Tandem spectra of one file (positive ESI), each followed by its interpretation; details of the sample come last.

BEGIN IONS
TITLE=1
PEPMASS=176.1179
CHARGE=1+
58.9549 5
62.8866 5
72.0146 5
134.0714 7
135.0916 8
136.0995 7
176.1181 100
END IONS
Ion formula C10H14N3+; adduct and structure open. Observed at 11.9 min.
Annotated peaks: 176.1181 C10H14N3+ (precursor); 136.0995 C8H12N2+•; 135.0916 C8H11N2+ (loss of C2H3N); 134.0714 C7H8N3+ (loss of C3H6)

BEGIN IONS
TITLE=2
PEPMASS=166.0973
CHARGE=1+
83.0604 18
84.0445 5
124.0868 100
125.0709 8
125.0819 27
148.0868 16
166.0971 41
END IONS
Ion formula C8H12N3O+; adduct and structure open. Observed at 12.2 min.
Annotated peaks: 166.0971 C8H12N3O+ (precursor); 148.0868 C8H10N3+ (loss of H2O); 125.0709 C6H9N2O+ (loss of C2H3N); 124.0868 C6H10N3+ (loss of C2H2O); 84.0445 C4H6NO+ (loss of C4H6N2); 83.0604 C4H7N2+ (loss of C4H5NO)

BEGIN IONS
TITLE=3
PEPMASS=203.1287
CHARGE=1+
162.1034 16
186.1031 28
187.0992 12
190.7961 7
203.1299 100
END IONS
Ion formula C11H15N4+; adduct and structure open. Observed at 12.7 min.
Annotated peaks: 203.1299 C11H15N4+ (precursor); 186.1031 C11H12N3+ (loss of NH3); 162.1034 C9H12N3+ (loss of C2H3N)

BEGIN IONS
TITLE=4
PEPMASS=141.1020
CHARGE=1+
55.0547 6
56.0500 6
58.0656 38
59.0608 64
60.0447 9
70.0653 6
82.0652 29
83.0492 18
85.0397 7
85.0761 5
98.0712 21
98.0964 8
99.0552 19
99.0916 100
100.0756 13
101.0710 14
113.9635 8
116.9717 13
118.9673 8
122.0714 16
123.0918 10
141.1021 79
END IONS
Ion formula C7H13N2O+; adduct and structure open. Observed at 12.7 min.
Annotated peaks: 141.1021 C7H13N2O+ (precursor); 123.0918 C7H11N2+ (loss of H2O); 101.0710 C4H9N2O+ (loss of C3H4); 100.0756 C5H10NO+ (loss of C2H3N); 99.0916 C5H11N2+ (loss of C2H2O); 99.0552 C4H7N2O+ (loss of C3H6); 98.0964 C6H12N+ (loss of HNCO); 85.0761 C4H9N2+ (loss of C3H4O); 85.0397 C3H5N2O+ (loss of C4H8); 83.0492 C5H7O+ (loss of C2H6N2); 82.0652 C5H8N+ (loss of C2H5NO); 70.0653 C4H8N+ (loss of C3H5NO); 60.0447 C2H6NO+ (loss of C5H7N); 59.0608 C2H7N2+ (loss of C5H6O); 58.0656 C3H8N+ (loss of C4H5NO); 56.0500 C3H6N+ (loss of C4H7NO); 55.0547 C4H7+ (loss of C3H6N2O)

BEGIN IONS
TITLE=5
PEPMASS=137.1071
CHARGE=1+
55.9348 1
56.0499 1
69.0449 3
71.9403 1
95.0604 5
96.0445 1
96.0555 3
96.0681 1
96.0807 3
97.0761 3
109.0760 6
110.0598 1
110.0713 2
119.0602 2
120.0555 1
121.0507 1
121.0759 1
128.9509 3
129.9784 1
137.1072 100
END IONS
Ion formula C8H13N2+; adduct and structure open. Observed at 12.8 min.
Annotated peaks: 137.1072 C8H13N2+ (precursor); 121.0759 C7H9N2+ (loss of CH4); 109.0760 C6H9N2+ (loss of C2H4); 97.0761 C5H9N2+ (loss of C3H4); 96.0807 C6H10N+ (loss of C2H3N); 95.0604 C5H7N2+ (loss of C3H6); 69.0449 C3H5N2+ (loss of C5H8); 56.0499 C3H6N+ (loss of C5H7N)

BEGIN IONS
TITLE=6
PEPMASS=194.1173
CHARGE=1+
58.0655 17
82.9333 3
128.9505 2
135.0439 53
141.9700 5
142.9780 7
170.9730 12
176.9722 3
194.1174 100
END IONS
Ion formula C11H16NO2+; adduct and structure open. Observed at 13.6 min.
Ranked candidates: 4-[2-(methylamino)propyl]benzoic acid, CNC(C)Cc1ccc(C(=O)O)cc1 as [M+H]+ 6%; 3,4-Methylenedioxy-N-methylamphetamine (MDMA), CNC(C)Cc1ccc2c(c1)OCO2 as [M+H]+ 6%; (4-carboxyphenyl)methyl-trimethylazanium, C[N+](C)(C)Cc1ccc(C(=O)O)cc1 as [M]+ 5%; something else 83%
Annotated peaks: 194.1174 C11H16NO2+ (precursor); 135.0439 C8H7O2+ (loss of C3H9N); 58.0655 C3H8N+

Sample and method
Organism or sample type: Homo sapiens
MS platform: Q Exactive
Sample metadata: dose: dilution factor 625; material: serum (NIST SRM 1950); extract: 80% ethanol; method: Kinetex 1.3 um C18
Project: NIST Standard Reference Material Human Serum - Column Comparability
